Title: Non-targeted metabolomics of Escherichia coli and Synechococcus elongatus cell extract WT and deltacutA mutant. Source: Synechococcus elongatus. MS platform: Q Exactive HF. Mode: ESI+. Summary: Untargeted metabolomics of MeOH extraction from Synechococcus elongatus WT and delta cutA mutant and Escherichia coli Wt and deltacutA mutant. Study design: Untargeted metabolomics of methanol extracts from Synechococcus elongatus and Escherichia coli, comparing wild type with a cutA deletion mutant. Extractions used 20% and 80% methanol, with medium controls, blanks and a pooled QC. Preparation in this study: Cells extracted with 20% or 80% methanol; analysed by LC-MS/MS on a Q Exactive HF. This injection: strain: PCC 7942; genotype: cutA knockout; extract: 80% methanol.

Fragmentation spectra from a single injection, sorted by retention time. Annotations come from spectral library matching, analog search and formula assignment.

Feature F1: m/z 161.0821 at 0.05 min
[68.0500, 0.477] <C4H6N+>
[93.0451, 0.798] <C5H5N2+>
[95.0608, 0.219] <C5H7N2+>
[96.0448, 0.254]
[119.0605, 0.226] <C7H7N2+>
[120.0557, 0.906] <C6H6N3+>
[121.0635, 0.258] <C6H7N3+•>
[133.0647, 0.221]
[134.0712, 0.217] <C7H8N3+>
[161.0822, 1.000] <C8H9N4+ precursor>
What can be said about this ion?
Composition C8H9N4+; not identified further. (p = 1.00)

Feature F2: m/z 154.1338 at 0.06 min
[55.0550, 0.019] <C4H7+>
[57.0454, 0.122] <C2H5N2+>
[57.0705, 0.020] <C4H9+>
[71.0612, 0.008] <C3H7N2+>
[72.0813, 0.021] <C4H10N+>
[96.0811, 0.066] <C6H10N+>
[98.0716, 0.050] <C4H8N3+>
[113.1075, 0.190] <C6H13N2+>
[137.1073, 0.008] <C8H13N2+>
[154.1337, 1.000] <C8H16N3+ precursor>
What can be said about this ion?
Composition C8H16N3+; not identified further. (p = 1.00)

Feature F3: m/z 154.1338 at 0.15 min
[55.0548, 0.025] <C4H7+>
[57.0454, 0.109] <C2H5N2+>
[57.0706, 0.012] <C4H9+>
[71.0612, 0.008] <C3H7N2+>
[72.0813, 0.017] <C4H10N+>
[96.0812, 0.066] <C6H10N+>
[97.0764, 0.009] <C5H9N2+>
[98.0716, 0.053] <C4H8N3+>
[113.1074, 0.182] <C6H13N2+>
[154.1338, 1.000] <C8H16N3+ precursor>
Which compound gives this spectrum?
Composition C8H16N3+; not identified further. (p = 1.00)

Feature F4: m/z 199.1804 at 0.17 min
[72.0451, 0.064] <C3H6NO+>
[74.0970, 1.000] <C4H12N+>
[83.0861, 0.058] <C6H11+>
[100.0761, 0.281] <C5H10NO+>
[199.1807, 0.206] <C11H23N2O+ precursor>
Annotation?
C11H23N2O+; most likely C11H22N2O as [M+H]+. No structure assigned. Likely class: Organic carbonic acids and derivatives. (p = 0.96).
Chance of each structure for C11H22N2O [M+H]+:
  3-cyclohexyl-1,1-diethylurea, CCN(CC)C(=O)NC1CCCCC1, p=0.20
  none of these, p=0.80

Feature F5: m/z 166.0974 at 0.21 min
[93.0706, 0.041] <C7H9+>
[97.0748, 0.034]
[125.0709, 0.552] <C6H9N2O+>
[130.9653, 0.040]
[166.0973, 1.000] <C8H12N3O+ precursor>
Identity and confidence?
Composition C8H12N3O+; not identified further. (p = 0.98)

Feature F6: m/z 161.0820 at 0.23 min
[68.0501, 0.468] <C4H6N+>
[93.0451, 0.794] <C5H5N2+>
[95.0607, 0.234] <C5H7N2+>
[96.0447, 0.282]
[119.0604, 0.196] <C7H7N2+>
[120.0557, 0.935] <C6H6N3+>
[121.0635, 0.253] <C6H7N3+•>
[133.0647, 0.320] <C7H7N3+•>
[134.0712, 0.225] <C7H8N3+>
[161.0822, 1.000] <C8H9N4+ precursor>
Identity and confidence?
Composition C8H9N4+; not identified further. (p = 1.00)

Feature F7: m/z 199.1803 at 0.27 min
[72.0451, 0.069] <C3H6NO+>
[74.0970, 1.000] <C4H12N+>
[83.0863, 0.073] <C6H11+>
[100.0760, 0.302] <C5H10NO+>
[199.1801, 0.231] <C11H23N2O+ precursor>
What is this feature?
C11H23N2O+; most likely C11H22N2O as [M+H]+. No structure assigned. Likely class: Organic carbonic acids and derivatives. (p = 0.96).
Chance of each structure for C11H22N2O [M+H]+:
  3-cyclohexyl-1,1-diethylurea, CCN(CC)C(=O)NC1CCCCC1, p=0.20
  none of these, p=0.80

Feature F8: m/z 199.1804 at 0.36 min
[72.0448, 0.082] <C3H6NO+>
[74.0969, 1.000] <C4H12N+>
[83.0857, 0.093] <C6H11+>
[100.0760, 0.288] <C5H10NO+>
[172.9918, 0.046]
[194.9429, 0.058]
[199.1805, 0.236] <C11H23N2O+ precursor>
What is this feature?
C11H23N2O+; most likely C11H22N2O as [M+H]+. No structure assigned. Likely class: Organic carbonic acids and derivatives. (p = 0.96).
Chance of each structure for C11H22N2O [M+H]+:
  3-cyclohexyl-1,1-diethylurea, CCN(CC)C(=O)NC1CCCCC1, p=0.20
  none of these, p=0.80

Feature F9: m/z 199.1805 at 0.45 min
[55.0549, 0.042] <C4H7+>
[69.0706, 0.042] <C5H9+>
[72.0449, 0.084] <C3H6NO+>
[74.0970, 1.000] <C4H12N+>
[83.0860, 0.066] <C6H11+>
[100.0760, 0.363] <C5H10NO+>
[172.9913, 0.049]
[199.1807, 0.223] <C11H23N2O+ precursor>
Identity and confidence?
C11H23N2O+; most likely C11H22N2O as [M+H]+. No structure assigned. Likely class: Organic carbonic acids and derivatives. (p = 0.96).
Chance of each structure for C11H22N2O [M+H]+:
  3-cyclohexyl-1,1-diethylurea, CCN(CC)C(=O)NC1CCCCC1, p=0.20
  none of these, p=0.80

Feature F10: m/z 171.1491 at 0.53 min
[55.0549, 0.128] <C4H7+>
[72.0449, 0.960] <C3H6NO+>
[83.0859, 0.281] <C6H11+>
[89.0713, 1.000] <C3H9N2O+>
[171.1490, 0.920] <C9H19N2O+ precursor>
What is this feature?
C9H19N2O+; most likely C9H18N2O as [M+H]+. No structure assigned. (p = 0.90).
Chance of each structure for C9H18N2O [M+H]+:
  3-Cyclohexyl-1,1-dimethylurea, CN(C)C(=O)NC1CCCCC1, p=0.28
  none of these, p=0.72

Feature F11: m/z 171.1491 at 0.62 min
[55.0549, 0.107] <C4H7+>
[72.0449, 0.996] <C3H6NO+>
[83.0861, 0.308] <C6H11+>
[89.0714, 1.000] <C3H9N2O+>
[171.1491, 0.925] <C9H19N2O+ precursor>
Identity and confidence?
C9H19N2O+; most likely C9H18N2O as [M+H]+. No structure assigned. (p = 0.90).
Chance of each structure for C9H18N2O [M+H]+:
  3-Cyclohexyl-1,1-dimethylurea, CN(C)C(=O)NC1CCCCC1, p=0.28
  none of these, p=0.72

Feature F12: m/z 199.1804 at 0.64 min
[72.0450, 0.084] <C3H6NO+>
[74.0970, 1.000] <C4H12N+>
[83.0861, 0.079] <C6H11+>
[100.0759, 0.309] <C5H10NO+>
[199.1800, 0.227] <C11H23N2O+ precursor>
Identity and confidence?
C11H23N2O+; most likely C11H22N2O as [M+H]+. No structure assigned. Likely class: Organic carbonic acids and derivatives. (p = 0.96).
Chance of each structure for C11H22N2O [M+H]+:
  3-cyclohexyl-1,1-diethylurea, CCN(CC)C(=O)NC1CCCCC1, p=0.20
  none of these, p=0.80

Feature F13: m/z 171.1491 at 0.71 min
[55.0548, 0.118] <C4H7+>
[72.0449, 0.889] <C3H6NO+>
[83.0860, 0.244] <C6H11+>
[89.0713, 1.000] <C3H9N2O+>
[171.1491, 0.792] <C9H19N2O+ precursor>
Which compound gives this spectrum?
C9H19N2O+; most likely C9H18N2O as [M+H]+. No structure assigned. (p = 0.91).
Chance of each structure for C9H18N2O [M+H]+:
  3-Cyclohexyl-1,1-dimethylurea, CN(C)C(=O)NC1CCCCC1, p=0.28
  none of these, p=0.72

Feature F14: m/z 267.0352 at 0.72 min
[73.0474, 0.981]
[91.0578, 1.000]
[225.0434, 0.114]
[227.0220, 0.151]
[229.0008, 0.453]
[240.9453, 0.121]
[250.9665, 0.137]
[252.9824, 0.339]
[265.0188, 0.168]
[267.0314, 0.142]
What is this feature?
Not annotated.

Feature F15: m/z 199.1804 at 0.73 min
[72.0450, 0.056] <C3H6NO+>
[74.0969, 1.000] <C4H12N+>
[83.0860, 0.067] <C6H11+>
[100.0759, 0.331] <C5H10NO+>
[117.1025, 0.045] <C5H13N2O+>
[142.9815, 0.049]
[199.1802, 0.272] <C11H23N2O+ precursor>
Best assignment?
C11H23N2O+; most likely C11H22N2O as [M+H]+. No structure assigned. Likely class: Organic carbonic acids and derivatives. (p = 0.95).
Chance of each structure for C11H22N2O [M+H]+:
  3-cyclohexyl-1,1-diethylurea, CCN(CC)C(=O)NC1CCCCC1, p=0.20
  none of these, p=0.80

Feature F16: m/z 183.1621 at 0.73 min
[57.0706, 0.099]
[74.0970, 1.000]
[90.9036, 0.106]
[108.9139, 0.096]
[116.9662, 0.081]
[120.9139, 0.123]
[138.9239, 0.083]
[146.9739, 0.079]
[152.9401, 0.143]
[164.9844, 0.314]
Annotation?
Unknown.

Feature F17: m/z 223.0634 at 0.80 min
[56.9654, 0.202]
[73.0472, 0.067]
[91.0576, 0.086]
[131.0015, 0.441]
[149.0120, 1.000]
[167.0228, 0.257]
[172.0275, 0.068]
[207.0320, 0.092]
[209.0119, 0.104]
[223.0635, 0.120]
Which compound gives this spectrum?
No confident match or formula.

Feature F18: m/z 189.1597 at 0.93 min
[60.0814, 0.324] <C3H10N+>
[84.0812, 1.000] <C5H10N+>
[130.0863, 0.607] <C6H12NO2+>
[189.1596, 0.272] <C9H21N2O2+ precursor>
Which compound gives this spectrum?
Composition C9H21N2O2+; not identified further. Likely class: Carboxylic acids and derivatives. (p = 1.00)

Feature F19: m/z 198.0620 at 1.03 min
[86.0353, 0.046]
[109.0511, 0.059] <C4H5N4+>
[112.0507, 0.147] <C4H6N3O+>
[137.0457, 1.000] <C5H5N4O+>
[163.0250, 0.054]
[180.0514, 0.917] <C6H6N5O2+>
[198.0620, 0.847] <C6H8N5O3+ precursor>
Best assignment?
C6H8N5O3+; most likely C6H7N5O3 as [M+H]+. No structure assigned. (p = 0.97).
Chance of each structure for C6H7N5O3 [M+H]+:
  CN1C(=O)NC2=NNC=NC2(O)C1=O, p=0.33
  2-amino-4-hydroxy-9-methyl-1H-purine-6,8-dione, CN1C(=O)N=C2C(=O)NC(N)=NC21O, p=0.04
  none of these, p=0.63

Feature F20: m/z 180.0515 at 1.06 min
[85.0286, 0.061]
[110.0347, 0.077] <C4H4N3O+>
[112.0506, 0.112] <C4H6N3O+>
[137.0457, 1.000] <C5H5N4O+>
[152.0565, 0.173] <C5H6N5O+>
[153.0403, 0.048] <C5H5N4O2+>
[163.0247, 0.046]
[180.0515, 0.750] <C6H6N5O2+ precursor>
What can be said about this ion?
C6H6N5O2+; most likely C6H5N5O2 as [M+H]+. No structure assigned. (p = 0.98).
Chance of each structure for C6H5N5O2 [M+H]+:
  2-amino-4a-hydroxypteridin-4-one, NC1=NC(=O)C2(O)N=CC=NC2=N1, p=0.17
  Isoxanthopterin, N=c1nc(O)c2ncc(O)nc2[nH]1, p=0.14
  Xanthopterin, Nc1nc(O)c2[nH]c(=O)cnc2n1, p=0.10
  none of these, p=0.59

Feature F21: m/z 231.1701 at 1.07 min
[56.0501, 0.131] <C3H6N+>
[84.0447, 0.152] <C4H6NO+>
[84.0813, 0.222] <C5H10N+>
[90.0553, 0.164] <C3H8NO2+>
[102.0552, 0.418] <C4H8NO2+>
[116.0706, 0.177] <C5H10NO2+>
[126.0916, 0.137] <C7H12NO+>
[130.0863, 0.248] <C6H12NO2+>
[185.0918, 0.373]
[231.1701, 1.000] <C11H23N2O3+ precursor>
Annotation?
Composition C11H23N2O3+; not identified further. Likely class: Carboxylic acids and derivatives. (p = 0.99).
Chance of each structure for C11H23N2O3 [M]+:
  (5-acetamido-5-carboxypentyl)-trimethylazanium, CC(=O)NC(CCCC[N+](C)(C)C)C(=O)O, p=0.51
  none of these, p=0.49

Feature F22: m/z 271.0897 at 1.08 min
[73.0036, 0.055]
[111.0758, 0.046]
[124.0371, 0.163] <C4H7NNaO2+>
[142.0475, 1.000] <C4H9NNaO3+>
[152.0316, 0.494] <C5H7NNaO3+>
[209.0519, 0.135]
[219.2708, 0.205]
[253.0781, 0.079]
[271.0902, 0.218] <C9H16N2NaO6+ precursor>
What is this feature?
C9H16N2NaO6+; most likely C9H16N2O6 as [M+Na]+. No structure assigned. Likely class: Carboxylic acids and derivatives. (p = 0.97).
Chance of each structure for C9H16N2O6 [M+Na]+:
  gamma-glutamylthreonine, CC(O)C(NC(=O)CCC(N)C(=O)O)C(=O)O, p=0.18
  Glu-Thr, CC(O)C(NC(=O)C(N)CCC(=O)O)C(=O)O, p=0.04
  none of these, p=0.78

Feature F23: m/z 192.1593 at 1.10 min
[52.0520, 0.039]
[55.0548, 0.048]
[58.0656, 0.045]
[59.0497, 0.088] <C3H7O+>
[81.0701, 0.078] <C6H9+>
[98.0968, 0.445] <C6H12N+>
[116.1068, 0.149] <C6H14NO+>
[156.1383, 0.234] <C9H18NO+>
[174.1487, 0.950] <C9H20NO2+>
[192.1592, 1.000] <C9H22NO3+ precursor>
What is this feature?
[M+H]+ of Triisopropanolamine (C9H21NO3); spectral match. CC(O)CN(CC(C)O)CC(C)O

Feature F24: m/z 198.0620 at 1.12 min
[86.0353, 0.461]
[110.0350, 0.085] <C4H4N3O+>
[112.0506, 0.131] <C4H6N3O+>
[113.0347, 0.072] <C4H5N2O2+>
[137.0457, 0.896] <C5H5N4O+>
[142.0722, 0.149]
[152.0565, 0.221] <C5H6N5O+>
[156.0401, 0.151] <C5H6N3O3+>
[180.0514, 1.000] <C6H6N5O2+>
[198.0620, 0.995] <C6H8N5O3+ precursor>
Annotation?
C6H8N5O3+; most likely C6H7N5O3 as [M+H]+. No structure assigned. (p = 0.96).
Chance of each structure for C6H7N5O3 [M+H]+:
  CN1C(=O)NC2=NNC=NC2(O)C1=O, p=0.33
  2-amino-4-hydroxy-9-methyl-1H-purine-6,8-dione, CN1C(=O)N=C2C(=O)NC(N)=NC21O, p=0.04
  none of these, p=0.63

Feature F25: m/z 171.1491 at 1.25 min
[55.0550, 0.100] <C4H7+>
[72.0449, 0.849] <C3H6NO+>
[83.0860, 0.226] <C6H11+>
[89.0713, 1.000] <C3H9N2O+>
[143.0452, 0.052]
[171.1491, 0.845] <C9H19N2O+ precursor>
Best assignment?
C9H19N2O+; most likely C9H18N2O as [M+H]+. No structure assigned. (p = 0.90).
Chance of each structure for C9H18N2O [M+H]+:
  3-Cyclohexyl-1,1-dimethylurea, CN(C)C(=O)NC1CCCCC1, p=0.28
  none of these, p=0.72

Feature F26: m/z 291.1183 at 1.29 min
[56.0501, 0.280] <C3H6N+>
[74.0606, 0.265] <C3H8NO+>
[84.0448, 0.547] <C4H6NO+>
[102.0552, 1.000] <C4H8NO2+>
[120.0656, 0.248] <C4H10NO3+>
[130.0499, 0.277] <C5H8NO3+>
[162.0760, 0.450] <C6H12NO4+>
[168.0652, 0.272] <C8H10NO3+>
[185.0921, 0.126] <C8H13N2O3+>
[231.0975, 0.127] <C9H15N2O5+>
Identity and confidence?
C11H19N2O7+; most likely C11H18N2O7 as [M+H]+. No structure assigned. Likely class: Carboxylic acids and derivatives. (p = 1.00).
Chance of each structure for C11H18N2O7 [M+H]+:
  CC(=O)OCCC(NC(=O)CCC(N)C(=O)O)C(=O)O (in silico), p=0.12
  none of these, p=0.88

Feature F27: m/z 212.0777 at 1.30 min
[110.0353, 0.052] <C4H4N3O+>
[135.0302, 0.092] <C5H3N4O+>
[137.0456, 0.241] <C5H5N4O+>
[151.0614, 0.048] <C6H7N4O+>
[152.0565, 1.000] <C5H6N5O+>
[153.0406, 0.088] <C5H5N4O2+>
[180.0515, 0.410] <C6H6N5O2+>
[212.0781, 0.129] <C7H10N5O3+ precursor>
Identity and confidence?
C7H10N5O3+; most likely C7H9N5O3 as [M+H]+. No structure assigned. (p = 0.97)

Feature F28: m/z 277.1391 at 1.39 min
[56.0501, 0.107] <C3H6N+>
[58.0658, 0.393] <C3H8N+>
[74.0606, 0.120] <C3H8NO+>
[84.0448, 0.583] <C4H6NO+>
[102.0552, 0.427] <C4H8NO2+>
[102.0916, 1.000] <C5H12NO+>
[130.0499, 0.188] <C5H8NO3+>
[148.0966, 0.831] <C6H14NO3+>
[170.0809, 0.101] <C8H12NO3+>
[185.0923, 0.053] <C8H13N2O3+>
What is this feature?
C11H21N2O6+; most likely C11H20N2O6 as [M+H]+. No structure assigned. Likely class: Carboxylic acids and derivatives. (p = 0.98).
Chance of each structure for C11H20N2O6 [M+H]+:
  CCOCCC(NC(=O)CCC(N)C(=O)O)C(=O)O (in silico), p=0.12
  none of these, p=0.88

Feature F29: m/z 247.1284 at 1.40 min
[72.0813, 1.000] <C4H10N+>
[84.0448, 0.524] <C4H6NO+>
[118.0863, 0.484] <C5H12NO2+>
[130.0498, 0.158] <C5H8NO3+>
[156.1018, 0.059] <C8H14NO2+>
[184.0966, 0.245] <C9H14NO3+>
[230.1019, 0.102] <C10H16NO5+>
[247.1285, 0.047] <C10H19N2O5+ precursor>
What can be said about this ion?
Composition C10H19N2O5+; not identified further. Likely class: Carboxylic acids and derivatives. (p = 1.00)

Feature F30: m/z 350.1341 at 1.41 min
[84.0448, 0.124] <C4H6NO+>
[130.0650, 0.325] <C9H8N+>
[132.0444, 0.099] <C8H6NO+>
[157.0756, 0.159] <C10H9N2+>
[158.0599, 0.533] <C10H8NO+>
[159.0912, 0.066] <C10H11N2+>
[175.0864, 1.000] <C10H11N2O+>
[203.0812, 0.141] <C11H11N2O2+>
[204.0647, 0.087]
[221.0919, 0.255] <C11H13N2O3+>
What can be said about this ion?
C16H20N3O6+; most likely C16H19N3O6 as [M+H]+. No structure assigned. Likely class: Carboxylic acids and derivatives. (p = 0.98).
Chance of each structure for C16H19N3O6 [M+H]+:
  NC(CCC(=O)NC(CC1C(=O)Nc2ccccc21)C(=O)O)C(=O)O (in silico), p=0.14
  none of these, p=0.86

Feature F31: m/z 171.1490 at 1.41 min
[55.0549, 0.063] <C4H7+>
[72.0449, 0.870] <C3H6NO+>
[83.0860, 0.220] <C6H11+>
[89.0713, 1.000] <C3H9N2O+>
[139.0255, 0.052]
[171.1490, 0.895] <C9H19N2O+ precursor>
Best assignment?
C9H19N2O+; most likely C9H18N2O as [M+H]+. No structure assigned. (p = 0.90).
Chance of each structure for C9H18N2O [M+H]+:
  3-Cyclohexyl-1,1-dimethylurea, CN(C)C(=O)NC1CCCCC1, p=0.28
  none of these, p=0.72

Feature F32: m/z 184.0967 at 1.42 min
[55.0549, 0.168] <C4H7+>
[68.0501, 0.054] <C4H6N+>
[72.0813, 0.683] <C4H10N+>
[84.0448, 0.265] <C4H6NO+>
[85.0289, 0.152] <C4H5O2+>
[110.0966, 0.328] <C7H12N+>
[130.0500, 0.053] <C5H8NO3+>
[138.0912, 0.578] <C8H12NO+>
[156.1018, 1.000] <C8H14NO2+>
[184.0968, 0.333] <C9H14NO3+ precursor>
Identity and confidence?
Composition C9H14NO3+; not identified further. Likely class: Carboxylic acids and derivatives. May be an in-source fragment. (p = 1.00)

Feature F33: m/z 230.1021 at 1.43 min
[55.0549, 0.064] <C4H7+>
[72.0813, 0.129] <C4H10N+>
[130.0499, 0.059] <C5H8NO3+>
[184.0966, 1.000] <C9H14NO3+>
[230.1020, 0.226] <C10H16NO5+ precursor>
Best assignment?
Composition C10H16NO5+; not identified further. Likely class: Carboxylic acids and derivatives. (p = 1.00)

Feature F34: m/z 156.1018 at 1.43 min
[55.0548, 0.147] <C4H7+>
[68.0499, 0.121] <C4H6N+>
[72.0813, 1.000] <C4H10N+>
[84.0448, 0.118] <C4H6NO+>
[85.0290, 0.361] <C4H5O2+>
[96.0808, 0.107] <C6H10N+>
[110.0966, 0.624] <C7H12N+>
[124.0754, 0.138] <C7H10NO+>
[138.0912, 0.630] <C8H12NO+>
[156.1018, 0.764] <C8H14NO2+ precursor>
What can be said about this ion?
Composition C8H14NO2+; not identified further. (p = 0.99)

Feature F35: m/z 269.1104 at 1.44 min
[140.0681, 0.604] <C5H11NNaO2+>
[152.0318, 1.000] <C5H7NNaO3+>
[153.0153, 0.053] <C5H6NaO4+>
[170.0423, 0.275] <C5H9NNaO4+>
[217.2622, 0.084]
[224.0896, 0.157] <C9H15NNaO4+>
[233.0898, 0.122]
[251.1004, 0.349] <C10H16N2NaO4+>
[252.0839, 0.049] <C10H15NNaO5+>
[269.1108, 0.542] <C10H18N2NaO5+ precursor>
Annotation?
C10H18N2NaO5+; most likely C10H18N2O5 as [M+Na]+. No structure assigned. Likely class: Carboxylic acids and derivatives. (p = 0.98).
Chance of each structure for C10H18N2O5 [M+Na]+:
  gamma-glutamylvaline, CC(C)C(NC(=O)CCC(N)C(=O)O)C(=O)O, p=0.09
  CC(C)C(N)C(=O)OC(=O)CCC(N)C(=O)O, p=0.07
  none of these, p=0.84

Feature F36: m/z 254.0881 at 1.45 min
[86.0353, 0.196]
[120.0556, 0.178] <C6H6N3+>
[126.0540, 0.153] <C4H6N4O+•>
[137.0458, 0.132] <C5H5N4O+>
[168.0761, 0.187] <C7H10N3O2+>
[175.0614, 0.347] <C8H7N4O+>
[180.0518, 0.231] <C6H6N5O2+>
[193.0720, 0.522] <C8H9N4O2+>
[236.0776, 1.000] <C9H10N5O3+>
[254.0882, 0.767] <C9H12N5O4+ precursor>
Annotation?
C9H12N5O4+; most likely C9H11N5O4 as [M+H]+. No structure assigned. Likely class: Pteridines and derivatives. (p = 0.99).
Chance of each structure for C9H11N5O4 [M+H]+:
  CCC(=O)C1=Nc2c([nH]c(N)nc2=O)N(O)C1O (in silico), p=0.07
  CC(O)C(O)C1=NC2=NC(=N)NC(=O)C2NC1=O, p=0.04
  CC(O)C(=O)C1=Nc2c([nH]c(N)nc2=O)NC1O (in silico), p=0.04
  none of these, p=0.85

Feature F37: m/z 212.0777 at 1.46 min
[86.0353, 0.345]
[125.0347, 0.089] <C5H5N2O2+>
[127.0502, 0.097] <C5H7N2O2+>
[135.0302, 0.107] <C5H3N4O+>
[152.0566, 1.000] <C5H6N5O+>
[153.0408, 0.110] <C5H5N4O2+>
[170.0559, 0.304] <C6H8N3O3+>
[180.0515, 0.207] <C6H6N5O2+>
[194.0671, 0.091] <C7H8N5O2+>
[212.0777, 0.196] <C7H10N5O3+ precursor>
Annotation?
C7H10N5O3+; most likely C7H9N5O3 as [M+H]+. No structure assigned. (p = 0.95)

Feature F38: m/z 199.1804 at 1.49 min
[72.0447, 0.077] <C3H6NO+>
[74.0970, 1.000] <C4H12N+>
[83.0859, 0.060] <C6H11+>
[100.0761, 0.328] <C5H10NO+>
[199.1805, 0.234] <C11H23N2O+ precursor>
Identity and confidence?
C11H23N2O+; most likely C11H22N2O as [M+H]+. No structure assigned. Likely class: Organic carbonic acids and derivatives. (p = 0.95).
Chance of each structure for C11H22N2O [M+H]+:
  3-cyclohexyl-1,1-diethylurea, CCN(CC)C(=O)NC1CCCCC1, p=0.20
  none of these, p=0.80
